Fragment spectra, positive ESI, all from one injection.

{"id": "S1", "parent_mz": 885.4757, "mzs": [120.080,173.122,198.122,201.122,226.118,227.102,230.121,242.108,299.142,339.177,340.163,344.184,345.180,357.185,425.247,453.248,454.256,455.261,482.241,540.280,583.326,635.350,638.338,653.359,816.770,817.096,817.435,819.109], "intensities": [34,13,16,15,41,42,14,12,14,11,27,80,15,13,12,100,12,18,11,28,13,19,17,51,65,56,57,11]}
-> No annotation. Retention 222 s.

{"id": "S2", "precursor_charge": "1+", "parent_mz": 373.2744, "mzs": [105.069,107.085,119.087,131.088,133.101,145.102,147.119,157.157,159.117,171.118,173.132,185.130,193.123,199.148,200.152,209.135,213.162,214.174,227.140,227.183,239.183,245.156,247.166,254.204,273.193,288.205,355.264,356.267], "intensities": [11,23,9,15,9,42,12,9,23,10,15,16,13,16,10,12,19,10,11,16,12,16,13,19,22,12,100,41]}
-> Ion formula C24H37O3+; adduct and structure open. Retention 287 s.
Assigned peaks: 355.264 C24H35O2+ loss of H2O; 254.204 C19H26+•; 199.148 C15H19+ loss of C9H18O3; 193.123 C12H17O2+ loss of C12H20O; 171.118 C13H15+; 159.117 C12H15+; 145.102 C11H13+; 133.101 C10H13+; 119.087 C9H11+; 107.085 C8H11+; 105.069 C8H9+

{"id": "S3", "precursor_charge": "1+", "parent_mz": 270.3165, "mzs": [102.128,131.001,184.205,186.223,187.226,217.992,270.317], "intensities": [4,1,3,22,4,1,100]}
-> Ion formula C18H40N+; adduct and structure open. Class: Organonitrogen compounds. Retention 323 s.
Assigned peaks: 270.317 C18H40N+ precursor; 186.223 C12H28N+ loss of C6H12; 102.128 C6H16N+ loss of C12H24

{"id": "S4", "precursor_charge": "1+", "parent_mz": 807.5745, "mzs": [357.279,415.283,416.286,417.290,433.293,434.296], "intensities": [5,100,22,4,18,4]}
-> Ion formula C48H80NaO8+; adduct and structure open. Class: Steroids and steroid derivatives. Retention 352 s.
Assigned peaks: 415.283 C24H40NaO4+

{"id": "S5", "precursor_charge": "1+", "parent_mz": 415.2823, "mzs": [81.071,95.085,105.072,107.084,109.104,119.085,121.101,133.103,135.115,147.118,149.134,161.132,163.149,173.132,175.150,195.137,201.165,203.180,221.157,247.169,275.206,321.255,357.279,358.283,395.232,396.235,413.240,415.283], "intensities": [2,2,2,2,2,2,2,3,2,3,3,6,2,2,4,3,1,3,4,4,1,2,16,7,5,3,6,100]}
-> ChenoDeoxyCholic acid, CC(CCC(=O)O)C1CCC2C3C(O)CC4CC(O)CCC4(C)C3CCC12C or a close isomer (C24H40O4, [M+Na]+). Class: Steroids and steroid derivatives. Retention 353 s.
Candidates for C24H40O4 [M+Na]+, with the chance of each: Deoxycholic acid, CC(CCC(=O)O)C1CCC2C3CCC4CC(O)CCC4(C)C3CC(O)C12C: 0.30; ChenoDeoxyCholic acid, CC(CCC(=O)O)C1CCC2C3C(O)CC4CC(O)CCC4(C)C3CCC12C: 0.06; CC(CCC(=O)O)C1CCC2C3CCC4CC(O)CCC4(C)C3C(O)CC12C: 0.05; Hyodeoxycholic acid, CC(CCC(=O)O)C1CCC2C3CC(O)C4CC(O)CCC4(C)C3CCC12C: 0.03; other: 0.56
Assigned peaks: 415.283 C24H40NaO4+ precursor; 247.169 C16H23O2+ loss of C8H17NaO2; 203.180 C15H23+; 201.165 C15H21+; 195.137 C10H20NaO2+; 175.150 C13H19+; 163.149 C12H19+; 149.134 C11H17+; 147.118 C11H15+; 133.103 C10H13+; 121.101 C9H13+; 119.085 C9H11+; 95.085 C7H11+; 81.071 C6H9+

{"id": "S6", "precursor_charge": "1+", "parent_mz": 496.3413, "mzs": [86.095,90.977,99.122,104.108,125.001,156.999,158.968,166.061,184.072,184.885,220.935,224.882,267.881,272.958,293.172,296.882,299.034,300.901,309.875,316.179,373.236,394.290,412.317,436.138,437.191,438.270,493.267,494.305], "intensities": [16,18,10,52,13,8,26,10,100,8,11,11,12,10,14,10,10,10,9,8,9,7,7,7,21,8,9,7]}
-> Lipid: LPC 16:0 (C24H50NO7P, [M+H]+). Retention 372 s.
Assigned peaks: 373.236 C16H38O7P+ loss of C8H13N; 104.108 C5H14NO+

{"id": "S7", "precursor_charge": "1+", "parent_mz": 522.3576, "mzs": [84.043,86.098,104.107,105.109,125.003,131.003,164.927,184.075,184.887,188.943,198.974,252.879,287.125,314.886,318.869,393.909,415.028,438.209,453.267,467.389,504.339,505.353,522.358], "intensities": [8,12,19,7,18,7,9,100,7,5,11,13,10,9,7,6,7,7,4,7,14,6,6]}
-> lysophosphatidylcholine; LPC 18:1; C26H52NO7P; [M+H]+. Retention 379 s.
Assigned peaks: 522.358 C26H53NO7P+ precursor; 184.075 C5H15NO4P+; 104.107 C5H14NO+

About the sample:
Instrument: maXis
Preparation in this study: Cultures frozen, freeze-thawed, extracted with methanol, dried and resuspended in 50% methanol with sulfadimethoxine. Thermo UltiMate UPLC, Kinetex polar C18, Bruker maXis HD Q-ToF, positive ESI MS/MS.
Extract: methanol
Time: 72 h anaerobic incubation
Method: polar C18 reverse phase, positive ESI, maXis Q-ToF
Run type: medium control
Dataset: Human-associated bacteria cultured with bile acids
